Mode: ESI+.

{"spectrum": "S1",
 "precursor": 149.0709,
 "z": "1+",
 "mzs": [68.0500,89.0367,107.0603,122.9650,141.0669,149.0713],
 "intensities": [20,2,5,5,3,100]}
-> The ion is C8H9N2O+. (p = 0.97). Retention 393 s.
Fragment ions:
68.0500 = C4H6N+ loss of C4H3NO
107.0603 = C6H7N2+ loss of C2H2O
149.0713 = C8H9N2O+ precursor

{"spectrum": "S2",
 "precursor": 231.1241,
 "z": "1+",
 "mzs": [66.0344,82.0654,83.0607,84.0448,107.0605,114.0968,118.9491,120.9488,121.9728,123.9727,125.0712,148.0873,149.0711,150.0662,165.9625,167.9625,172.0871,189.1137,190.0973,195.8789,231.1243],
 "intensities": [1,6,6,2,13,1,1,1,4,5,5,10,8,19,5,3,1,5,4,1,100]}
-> Likely formula C12H14N4O ([M+H]+, ion C12H15N4O+). (p = 0.95). Retention 393 s.
Fragment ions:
66.0344 = C4H4N+ loss of C8H11N3O
82.0654 = C5H8N+ loss of C7H7N3O
83.0607 = C4H7N2+ loss of C8H8N2O
84.0448 = C4H6NO+ loss of C8H9N3
107.0605 = C6H7N2+ loss of C6H8N2O
125.0712 = C6H9N2O+ loss of C6H6N2
148.0873 = C8H10N3+ loss of C4H5NO
149.0711 = C8H9N2O+ loss of C4H6N2
150.0662 = C7H8N3O+ loss of C5H7N
172.0871 = C10H10N3+ loss of C2H5NO
189.1137 = C10H13N4+ loss of C2H2O
190.0973 = C10H12N3O+ loss of C2H3N
231.1243 = C12H15N4O+ precursor
Possible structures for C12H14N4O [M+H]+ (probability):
Cc1cc(-n2c(C)nc(C)cc2=O)nc(C)n1 (in silico) (0.06)
Cc1cc(N2N=C(C3CC3)CC2=O)nc(C)n1 (0.04)
not listed (0.90)

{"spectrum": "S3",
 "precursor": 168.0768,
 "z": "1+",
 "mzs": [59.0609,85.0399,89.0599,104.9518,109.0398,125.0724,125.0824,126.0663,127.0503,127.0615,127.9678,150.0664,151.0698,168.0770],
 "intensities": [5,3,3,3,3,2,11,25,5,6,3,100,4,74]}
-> Likely formula C7H9N3O2 ([M+H]+, ion C7H10N3O2+). (p = 0.97). Retention 398 s.
Fragment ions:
59.0609 = C2H7N2+ loss of C5H3NO2
126.0663 = C5H8N3O+ loss of C2H2O
127.0503 = C5H7N2O2+ loss of C2H3N
150.0664 = C7H8N3O+ loss of H2O
168.0770 = C7H10N3O2+ precursor
Possible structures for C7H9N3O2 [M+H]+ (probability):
N-(6-methoxypyrimidin-4-yl)acetamide, COc1cc(NC(C)=O)ncn1 (0.06)
CC(=O)c1c(N)nc(C)[nH]c1=O (in silico) (0.04)
N-(2-methyl-6-oxo-1H-pyrimidin-4-yl)acetamide, CC(=O)Nc1cc(=O)[nH]c(C)n1 (in silico) (0.03)
not listed (0.87)

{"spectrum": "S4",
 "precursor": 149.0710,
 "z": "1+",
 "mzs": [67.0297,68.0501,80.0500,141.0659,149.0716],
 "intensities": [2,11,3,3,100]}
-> The ion is C8H9N2O+. (p = 0.92). Retention 403 s.
Fragment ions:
67.0297 = C3H3N2+ loss of C5H6O
68.0501 = C4H6N+ loss of C4H3NO
80.0500 = C5H6N+ loss of C3H3NO
149.0716 = C8H9N2O+ precursor

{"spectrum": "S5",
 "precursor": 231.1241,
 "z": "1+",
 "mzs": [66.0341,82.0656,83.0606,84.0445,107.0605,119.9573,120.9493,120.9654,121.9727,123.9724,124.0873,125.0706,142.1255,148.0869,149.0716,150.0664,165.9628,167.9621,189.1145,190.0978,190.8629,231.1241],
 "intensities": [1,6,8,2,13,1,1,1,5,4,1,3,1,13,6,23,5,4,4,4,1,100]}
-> Likely formula C12H14N4O ([M+H]+, ion C12H15N4O+). (p = 0.95). Retention 403 s.
Fragment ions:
66.0341 = C4H4N+ loss of C8H11N3O
82.0656 = C5H8N+ loss of C7H7N3O
83.0606 = C4H7N2+ loss of C8H8N2O
84.0445 = C4H6NO+ loss of C8H9N3
107.0605 = C6H7N2+ loss of C6H8N2O
124.0873 = C6H10N3+ loss of C6H5NO
125.0706 = C6H9N2O+ loss of C6H6N2
148.0869 = C8H10N3+ loss of C4H5NO
149.0716 = C8H9N2O+ loss of C4H6N2
150.0664 = C7H8N3O+ loss of C5H7N
189.1145 = C10H13N4+ loss of C2H2O
190.0978 = C10H12N3O+ loss of C2H3N
231.1241 = C12H15N4O+ precursor
Possible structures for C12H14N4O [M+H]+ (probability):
Cc1cc(-n2c(C)nc(C)cc2=O)nc(C)n1 (in silico) (0.06)
Cc1cc(N2N=C(C3CC3)CC2=O)nc(C)n1 (0.04)
not listed (0.90)

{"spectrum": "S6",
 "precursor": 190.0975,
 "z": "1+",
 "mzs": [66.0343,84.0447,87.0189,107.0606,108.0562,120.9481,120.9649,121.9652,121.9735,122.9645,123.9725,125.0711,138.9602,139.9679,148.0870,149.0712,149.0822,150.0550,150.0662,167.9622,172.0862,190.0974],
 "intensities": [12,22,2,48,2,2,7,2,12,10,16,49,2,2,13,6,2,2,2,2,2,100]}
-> Likely formula C10H11N3O ([M+H]+, ion C10H12N3O+). (p = 0.92). Retention 407 s.
Fragment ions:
66.0343 = C4H4N+ loss of C6H8N2O
84.0447 = C4H6NO+ loss of C6H6N2
107.0606 = C6H7N2+ loss of C4H5NO
108.0562 = C5H6N3+ loss of C5H6O
125.0711 = C6H9N2O+ loss of C4H3N
148.0870 = C8H10N3+ loss of C2H2O
149.0712 = C8H9N2O+ loss of C2H3N
150.0662 = C7H8N3O+ loss of C3H4
190.0974 = C10H12N3O+ precursor
Possible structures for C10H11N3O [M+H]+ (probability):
Cc1cc(C)n2c(=O)cc(C)nc2n1 (in silico) (0.20)
not listed (0.80)

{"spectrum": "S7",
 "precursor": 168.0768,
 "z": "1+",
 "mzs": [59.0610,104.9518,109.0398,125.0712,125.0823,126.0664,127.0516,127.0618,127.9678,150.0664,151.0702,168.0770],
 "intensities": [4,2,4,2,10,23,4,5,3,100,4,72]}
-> Likely formula C7H9N3O2 ([M+H]+, ion C7H10N3O2+). (p = 0.97). Retention 409 s.
Fragment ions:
126.0664 = C5H8N3O+ loss of C2H2O
150.0664 = C7H8N3O+ loss of H2O
168.0770 = C7H10N3O2+ precursor
Possible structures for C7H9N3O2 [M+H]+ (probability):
N-(6-methoxypyrimidin-4-yl)acetamide, COc1cc(NC(C)=O)ncn1 (0.06)
CC(=O)c1c(N)nc(C)[nH]c1=O (in silico) (0.04)
N-(2-methyl-6-oxo-1H-pyrimidin-4-yl)acetamide, CC(=O)Nc1cc(=O)[nH]c(C)n1 (in silico) (0.03)
not listed (0.87)

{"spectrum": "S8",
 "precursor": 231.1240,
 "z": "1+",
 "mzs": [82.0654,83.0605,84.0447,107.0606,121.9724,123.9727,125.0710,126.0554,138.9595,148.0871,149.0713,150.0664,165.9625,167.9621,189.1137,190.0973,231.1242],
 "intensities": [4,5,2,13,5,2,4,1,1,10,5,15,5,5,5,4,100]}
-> Likely formula C12H14N4O ([M+H]+, ion C12H15N4O+). (p = 0.95). Retention 414 s.
Fragment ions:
82.0654 = C5H8N+ loss of C7H7N3O
83.0605 = C4H7N2+ loss of C8H8N2O
84.0447 = C4H6NO+ loss of C8H9N3
107.0606 = C6H7N2+ loss of C6H8N2O
125.0710 = C6H9N2O+ loss of C6H6N2
148.0871 = C8H10N3+ loss of C4H5NO
149.0713 = C8H9N2O+ loss of C4H6N2
150.0664 = C7H8N3O+ loss of C5H7N
189.1137 = C10H13N4+ loss of C2H2O
190.0973 = C10H12N3O+ loss of C2H3N
231.1242 = C12H15N4O+ precursor
Possible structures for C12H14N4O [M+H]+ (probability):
Cc1cc(-n2c(C)nc(C)cc2=O)nc(C)n1 (in silico) (0.06)
Cc1cc(N2N=C(C3CC3)CC2=O)nc(C)n1 (0.04)
not listed (0.90)

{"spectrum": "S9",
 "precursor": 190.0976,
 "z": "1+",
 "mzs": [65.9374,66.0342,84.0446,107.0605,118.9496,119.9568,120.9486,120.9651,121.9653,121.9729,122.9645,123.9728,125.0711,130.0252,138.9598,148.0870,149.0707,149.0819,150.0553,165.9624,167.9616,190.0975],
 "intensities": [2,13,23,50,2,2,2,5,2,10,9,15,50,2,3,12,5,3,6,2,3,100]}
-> Likely formula C10H11N3O ([M+H]+, ion C10H12N3O+). (p = 0.92). Retention 417 s.
Fragment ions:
66.0342 = C4H4N+ loss of C6H8N2O
84.0446 = C4H6NO+ loss of C6H6N2
107.0605 = C6H7N2+ loss of C4H5NO
125.0711 = C6H9N2O+ loss of C4H3N
148.0870 = C8H10N3+ loss of C2H2O
149.0707 = C8H9N2O+ loss of C2H3N
190.0975 = C10H12N3O+ precursor
Possible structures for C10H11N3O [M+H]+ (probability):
Cc1cc(C)n2c(=O)cc(C)nc2n1 (in silico) (0.20)
not listed (0.80)

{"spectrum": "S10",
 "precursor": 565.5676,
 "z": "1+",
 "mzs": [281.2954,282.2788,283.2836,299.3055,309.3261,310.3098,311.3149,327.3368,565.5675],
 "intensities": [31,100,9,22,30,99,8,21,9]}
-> The ion is C36H73N2O2+. (p = 1.00). Retention 423 s.
Fragment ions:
281.2954 = C18H37N2+
282.2788 = C18H36NO+
299.3055 = C18H39N2O+
309.3261 = C20H41N2+
310.3098 = C20H40NO+
327.3368 = C20H43N2O+
565.5675 = C36H73N2O2+ precursor

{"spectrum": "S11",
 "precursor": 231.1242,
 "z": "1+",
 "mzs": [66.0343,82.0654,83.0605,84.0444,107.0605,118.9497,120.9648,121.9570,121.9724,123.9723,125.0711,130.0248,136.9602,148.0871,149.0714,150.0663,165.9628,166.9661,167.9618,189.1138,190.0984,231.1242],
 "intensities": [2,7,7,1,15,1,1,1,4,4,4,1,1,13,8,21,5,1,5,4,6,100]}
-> The ion is C12H15N4O+. (p = 0.97). Retention 424 s.
Fragment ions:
66.0343 = C4H4N+ loss of C8H11N3O
82.0654 = C5H8N+ loss of C7H7N3O
83.0605 = C4H7N2+ loss of C8H8N2O
84.0444 = C4H6NO+ loss of C8H9N3
107.0605 = C6H7N2+ loss of C6H8N2O
125.0711 = C6H9N2O+ loss of C6H6N2
148.0871 = C8H10N3+ loss of C4H5NO
149.0714 = C8H9N2O+ loss of C4H6N2
150.0663 = C7H8N3O+ loss of C5H7N
189.1138 = C10H13N4+ loss of C2H2O
190.0984 = C10H12N3O+ loss of C2H3N
231.1242 = C12H15N4O+ precursor

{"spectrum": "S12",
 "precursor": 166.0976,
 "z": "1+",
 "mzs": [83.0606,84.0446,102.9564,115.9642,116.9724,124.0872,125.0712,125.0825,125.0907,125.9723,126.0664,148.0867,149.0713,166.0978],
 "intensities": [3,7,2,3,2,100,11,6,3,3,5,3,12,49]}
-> The ion is C8H12N3O+. (p = 0.96). Retention 425 s.
Fragment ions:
84.0446 = C4H6NO+ loss of C4H6N2
124.0872 = C6H10N3+ loss of C2H2O
125.0712 = C6H9N2O+ loss of C2H3N
126.0664 = C5H8N3O+ loss of C3H4
149.0713 = C8H9N2O+ loss of NH3
166.0978 = C8H12N3O+ precursor

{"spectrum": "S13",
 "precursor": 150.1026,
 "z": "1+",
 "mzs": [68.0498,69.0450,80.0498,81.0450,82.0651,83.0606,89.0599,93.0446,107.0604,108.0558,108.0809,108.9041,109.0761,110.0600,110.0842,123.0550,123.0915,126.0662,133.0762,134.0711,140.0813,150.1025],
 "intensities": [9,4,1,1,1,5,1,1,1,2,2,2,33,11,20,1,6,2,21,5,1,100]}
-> The ion is C8H12N3+. (p = 1.00). Retention 432 s.
Fragment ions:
68.0498 = C4H6N+ loss of C4H6N2
69.0450 = C3H5N2+ loss of C5H7N
81.0450 = C4H5N2+ loss of C4H7N
83.0606 = C4H7N2+ loss of C4H5N
108.0558 = C5H6N3+ loss of C3H6
108.0809 = C7H10N+ loss of CH2N2
109.0761 = C6H9N2+ loss of C2H3N
123.0915 = C7H11N2+ loss of HCN
133.0762 = C8H9N2+ loss of NH3
134.0711 = C7H8N3+ loss of CH4
150.1025 = C8H12N3+ precursor

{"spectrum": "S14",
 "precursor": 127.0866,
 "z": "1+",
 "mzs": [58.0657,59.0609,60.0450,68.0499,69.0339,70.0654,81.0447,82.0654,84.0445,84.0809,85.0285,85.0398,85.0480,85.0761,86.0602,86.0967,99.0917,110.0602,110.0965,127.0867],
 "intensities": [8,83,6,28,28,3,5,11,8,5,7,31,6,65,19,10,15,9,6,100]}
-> The ion is C6H11N2O+. (p = 1.00). Retention 441 s.
Fragment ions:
58.0657 = C3H8N+ loss of C3H3NO
59.0609 = C2H7N2+ loss of C4H4O
60.0450 = C2H6NO+ loss of C4H5N
68.0499 = C4H6N+ loss of C2H5NO
69.0339 = C4H5O+ loss of C2H6N2
81.0447 = C4H5N2+ loss of C2H6O
82.0654 = C5H8N+ loss of CH3NO
84.0445 = C4H6NO+ loss of C2H5N
84.0809 = C5H10N+ loss of HNCO
85.0398 = C3H5N2O+ loss of C3H6
85.0761 = C4H9N2+ loss of C2H2O
86.0602 = C4H8NO+ loss of C2H3N
99.0917 = C5H11N2+ loss of CO
110.0602 = C6H8NO+ loss of NH3
127.0867 = C6H11N2O+ precursor

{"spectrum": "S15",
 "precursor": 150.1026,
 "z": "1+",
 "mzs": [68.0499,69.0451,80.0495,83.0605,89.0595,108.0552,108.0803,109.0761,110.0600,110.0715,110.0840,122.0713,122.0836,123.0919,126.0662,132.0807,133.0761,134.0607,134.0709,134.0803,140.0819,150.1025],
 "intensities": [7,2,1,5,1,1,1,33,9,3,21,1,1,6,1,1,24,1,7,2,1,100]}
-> The ion is C8H12N3+. (p = 1.00). Retention 443 s.
Fragment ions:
68.0499 = C4H6N+ loss of C4H6N2
69.0451 = C3H5N2+ loss of C5H7N
83.0605 = C4H7N2+ loss of C4H5N
108.0803 = C7H10N+ loss of CH2N2
109.0761 = C6H9N2+ loss of C2H3N
110.0715 = C5H8N3+ loss of C3H4
123.0919 = C7H11N2+ loss of HCN
133.0761 = C8H9N2+ loss of NH3
134.0709 = C7H8N3+ loss of CH4
150.1025 = C8H12N3+ precursor

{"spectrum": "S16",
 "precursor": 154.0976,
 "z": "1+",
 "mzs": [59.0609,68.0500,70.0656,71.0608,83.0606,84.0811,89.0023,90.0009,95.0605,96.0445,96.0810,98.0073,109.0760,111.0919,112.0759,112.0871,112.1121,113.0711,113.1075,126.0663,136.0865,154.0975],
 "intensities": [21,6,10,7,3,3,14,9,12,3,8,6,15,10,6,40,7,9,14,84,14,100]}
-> Likely formula C7H11N3O ([M+H]+, ion C7H12N3O+). (p = 0.85). Retention 447 s.
Fragment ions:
59.0609 = C2H7N2+ loss of C5H5NO
68.0500 = C4H6N+ loss of C3H6N2O
70.0656 = C4H8N+ loss of C3H4N2O
71.0608 = C3H7N2+ loss of C4H5NO
95.0605 = C5H7N2+ loss of C2H5NO
96.0810 = C6H10N+ loss of CH2N2O
109.0760 = C6H9N2+ loss of CH3NO
111.0919 = C6H11N2+ loss of HNCO
112.0759 = C6H10NO+ loss of CH2N2
112.0871 = C5H10N3+ loss of C2H2O
113.0711 = C5H9N2O+ loss of C2H3N
126.0663 = C5H8N3O+ loss of C2H4
136.0865 = C7H10N3+ loss of H2O
154.0975 = C7H12N3O+ precursor
Possible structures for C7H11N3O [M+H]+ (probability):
N-Acetylhistamine, CC(=O)NCCc1c[nH]cn1 (0.34)
not listed (0.66)

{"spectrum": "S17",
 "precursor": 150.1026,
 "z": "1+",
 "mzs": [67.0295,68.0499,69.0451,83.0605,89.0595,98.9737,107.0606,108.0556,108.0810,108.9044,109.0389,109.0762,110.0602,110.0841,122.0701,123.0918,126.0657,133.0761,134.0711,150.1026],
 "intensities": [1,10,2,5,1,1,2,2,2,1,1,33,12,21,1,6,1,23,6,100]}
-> The ion is C8H12N3+. (p = 1.00). Retention 453 s.
Fragment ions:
68.0499 = C4H6N+ loss of C4H6N2
69.0451 = C3H5N2+ loss of C5H7N
83.0605 = C4H7N2+ loss of C4H5N
107.0606 = C6H7N2+ loss of C2H5N
108.0556 = C5H6N3+ loss of C3H6
108.0810 = C7H10N+ loss of CH2N2
109.0762 = C6H9N2+ loss of C2H3N
123.0918 = C7H11N2+ loss of HCN
133.0761 = C8H9N2+ loss of NH3
134.0711 = C7H8N3+ loss of CH4
150.1026 = C8H12N3+ precursor

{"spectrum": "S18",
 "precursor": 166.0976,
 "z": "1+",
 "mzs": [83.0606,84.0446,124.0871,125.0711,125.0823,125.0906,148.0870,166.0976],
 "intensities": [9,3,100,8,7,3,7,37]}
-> Likely formula C8H11N3O ([M+H]+, ion C8H12N3O+). (p = 0.89). Retention 457 s.
Fragment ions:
83.0606 = C4H7N2+ loss of C4H5NO
124.0871 = C6H10N3+ loss of C2H2O
125.0711 = C6H9N2O+ loss of C2H3N
148.0870 = C8H10N3+ loss of H2O
166.0976 = C8H12N3O+ precursor
Possible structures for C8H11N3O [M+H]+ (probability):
N-(2,5-dimethylpyrimidin-4-yl)acetamide, CC(=O)Nc1nc(C)ncc1C (in silico) (0.09)
CC(=O)Nc1cnc(C)nc1C (in silico) (0.04)
CC(=O)Nc1nc(C)cnc1C (in silico) (0.04)
not listed (0.83)

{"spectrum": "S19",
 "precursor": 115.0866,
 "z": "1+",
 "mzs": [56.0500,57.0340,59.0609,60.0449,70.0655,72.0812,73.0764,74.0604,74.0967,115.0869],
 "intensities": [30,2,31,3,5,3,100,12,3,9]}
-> Likely formula C5H10N2O ([M+H]+, ion C5H11N2O+). (p = 0.90). Retention 458 s.
Fragment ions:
56.0500 = C3H6N+ loss of C2H5NO
59.0609 = C2H7N2+ loss of C3H4O
70.0655 = C4H8N+ loss of CH3NO
73.0764 = C3H9N2+ loss of C2H2O
74.0604 = C3H8NO+ loss of C2H3N
115.0869 = C5H11N2O+ precursor
Possible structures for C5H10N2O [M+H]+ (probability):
N-(1-aminopropylidene)acetamide, CCC(N)=NC(C)=O (0.11)
N-ethanimidoyl-N-methylacetamide, CC(=N)N(C)C(C)=O (0.05)
not listed (0.84)

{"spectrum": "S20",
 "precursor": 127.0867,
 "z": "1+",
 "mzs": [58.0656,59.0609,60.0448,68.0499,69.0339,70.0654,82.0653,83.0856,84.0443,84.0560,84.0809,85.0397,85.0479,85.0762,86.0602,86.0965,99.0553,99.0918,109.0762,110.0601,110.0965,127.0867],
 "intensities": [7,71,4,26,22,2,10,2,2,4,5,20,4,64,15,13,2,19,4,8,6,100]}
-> Likely formula C6H10N2O ([M+H]+, ion C6H11N2O+). (p = 0.92). Retention 462 s.
Fragment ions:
58.0656 = C3H8N+ loss of C3H3NO
59.0609 = C2H7N2+ loss of C4H4O
60.0448 = C2H6NO+ loss of C4H5N
68.0499 = C4H6N+ loss of C2H5NO
69.0339 = C4H5O+ loss of C2H6N2
82.0653 = C5H8N+ loss of CH3NO
84.0809 = C5H10N+ loss of HNCO
85.0397 = C3H5N2O+ loss of C3H6
85.0762 = C4H9N2+ loss of C2H2O
86.0602 = C4H8NO+ loss of C2H3N
99.0918 = C5H11N2+ loss of CO
109.0762 = C6H9N2+ loss of H2O
110.0601 = C6H8NO+ loss of NH3
127.0867 = C6H11N2O+ precursor
Possible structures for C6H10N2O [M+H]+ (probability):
2,4-dimethyl-4,5-dihydro-1H-pyrimidin-6-one, CC1=NC(C)CC(=O)N1 (0.45)
2-methyl-1,4,5,6-tetrahydro-1,3-diazepin-7-one, CC1=NCCCC(=O)N1 (0.06)
not listed (0.49)

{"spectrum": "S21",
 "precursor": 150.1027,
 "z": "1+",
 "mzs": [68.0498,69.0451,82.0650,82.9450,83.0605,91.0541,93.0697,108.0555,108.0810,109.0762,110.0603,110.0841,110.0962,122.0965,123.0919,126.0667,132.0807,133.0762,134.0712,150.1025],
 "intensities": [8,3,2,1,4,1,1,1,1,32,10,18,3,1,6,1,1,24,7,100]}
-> The ion is C8H12N3+. (p = 1.00). Retention 464 s.
Fragment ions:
68.0498 = C4H6N+ loss of C4H6N2
69.0451 = C3H5N2+ loss of C5H7N
82.0650 = C5H8N+ loss of C3H4N2
83.0605 = C4H7N2+ loss of C4H5N
108.0810 = C7H10N+ loss of CH2N2
109.0762 = C6H9N2+ loss of C2H3N
110.0962 = C7H12N+ loss of CN2
123.0919 = C7H11N2+ loss of HCN
133.0762 = C8H9N2+ loss of NH3
134.0712 = C7H8N3+ loss of CH4
150.1025 = C8H12N3+ precursor

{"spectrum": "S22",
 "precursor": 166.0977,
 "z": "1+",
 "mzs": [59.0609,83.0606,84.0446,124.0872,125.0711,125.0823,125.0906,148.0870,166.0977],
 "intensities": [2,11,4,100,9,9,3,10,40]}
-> Likely formula C8H11N3O ([M+H]+, ion C8H12N3O+). (p = 0.89). Retention 467 s.
Fragment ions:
83.0606 = C4H7N2+ loss of C4H5NO
124.0872 = C6H10N3+ loss of C2H2O
125.0711 = C6H9N2O+ loss of C2H3N
148.0870 = C8H10N3+ loss of H2O
166.0977 = C8H12N3O+ precursor
Possible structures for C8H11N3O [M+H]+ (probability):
N-(2,5-dimethylpyrimidin-4-yl)acetamide, CC(=O)Nc1nc(C)ncc1C (in silico) (0.09)
CC(=O)Nc1cnc(C)nc1C (in silico) (0.04)
CC(=O)Nc1nc(C)cnc1C (in silico) (0.04)
not listed (0.83)

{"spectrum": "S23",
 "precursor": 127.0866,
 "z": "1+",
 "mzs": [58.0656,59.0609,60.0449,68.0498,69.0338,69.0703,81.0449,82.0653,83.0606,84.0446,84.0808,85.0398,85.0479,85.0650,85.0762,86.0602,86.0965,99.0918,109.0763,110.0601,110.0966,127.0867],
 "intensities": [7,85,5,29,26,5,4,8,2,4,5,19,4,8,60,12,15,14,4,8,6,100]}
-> Likely formula C6H10N2O ([M+H]+, ion C6H11N2O+). (p = 0.92). Retention 472 s.
Fragment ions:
58.0656 = C3H8N+ loss of C3H3NO
59.0609 = C2H7N2+ loss of C4H4O
60.0449 = C2H6NO+ loss of C4H5N
68.0498 = C4H6N+ loss of C2H5NO
69.0338 = C4H5O+ loss of C2H6N2
69.0703 = C5H9+ loss of CH2N2O
81.0449 = C4H5N2+ loss of C2H6O
82.0653 = C5H8N+ loss of CH3NO
84.0446 = C4H6NO+ loss of C2H5N
84.0808 = C5H10N+ loss of HNCO
85.0398 = C3H5N2O+ loss of C3H6
85.0650 = C5H9O+ loss of CH2N2
85.0762 = C4H9N2+ loss of C2H2O
86.0602 = C4H8NO+ loss of C2H3N
99.0918 = C5H11N2+ loss of CO
109.0763 = C6H9N2+ loss of H2O
110.0601 = C6H8NO+ loss of NH3
127.0867 = C6H11N2O+ precursor
Possible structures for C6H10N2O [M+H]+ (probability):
2,4-dimethyl-4,5-dihydro-1H-pyrimidin-6-one, CC1=NC(C)CC(=O)N1 (0.45)
2-methyl-1,4,5,6-tetrahydro-1,3-diazepin-7-one, CC1=NCCCC(=O)N1 (0.06)
not listed (0.49)

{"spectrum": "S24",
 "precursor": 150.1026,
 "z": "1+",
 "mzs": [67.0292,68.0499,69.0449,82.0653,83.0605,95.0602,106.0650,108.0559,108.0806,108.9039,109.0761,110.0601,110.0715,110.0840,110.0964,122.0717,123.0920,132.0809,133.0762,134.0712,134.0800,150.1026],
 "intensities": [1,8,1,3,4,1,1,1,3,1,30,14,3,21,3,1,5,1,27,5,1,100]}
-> The ion is C8H12N3+. (p = 1.00). Retention 474 s.
Fragment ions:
68.0499 = C4H6N+ loss of C4H6N2
82.0653 = C5H8N+ loss of C3H4N2
83.0605 = C4H7N2+ loss of C4H5N
108.0806 = C7H10N+ loss of CH2N2
109.0761 = C6H9N2+ loss of C2H3N
110.0715 = C5H8N3+ loss of C3H4
110.0964 = C7H12N+ loss of CN2
123.0920 = C7H11N2+ loss of HCN
133.0762 = C8H9N2+ loss of NH3
134.0712 = C7H8N3+ loss of CH4
150.1026 = C8H12N3+ precursor

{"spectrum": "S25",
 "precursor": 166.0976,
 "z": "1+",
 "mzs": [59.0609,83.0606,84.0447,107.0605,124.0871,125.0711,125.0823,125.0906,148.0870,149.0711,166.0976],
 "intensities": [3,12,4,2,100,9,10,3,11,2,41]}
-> The ion is C8H12N3O+. (p = 0.99). Retention 477 s.
Fragment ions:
83.0606 = C4H7N2+ loss of C4H5NO
84.0447 = C4H6NO+ loss of C4H6N2
124.0871 = C6H10N3+ loss of C2H2O
125.0711 = C6H9N2O+ loss of C2H3N
148.0870 = C8H10N3+ loss of H2O
166.0976 = C8H12N3O+ precursor

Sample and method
Source given for the study: environmental samples
Acquired on: Q Exactive
Preparation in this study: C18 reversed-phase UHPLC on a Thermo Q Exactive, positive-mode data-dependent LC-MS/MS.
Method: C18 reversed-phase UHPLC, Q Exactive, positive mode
Data set: EMP 500 Metabolomics
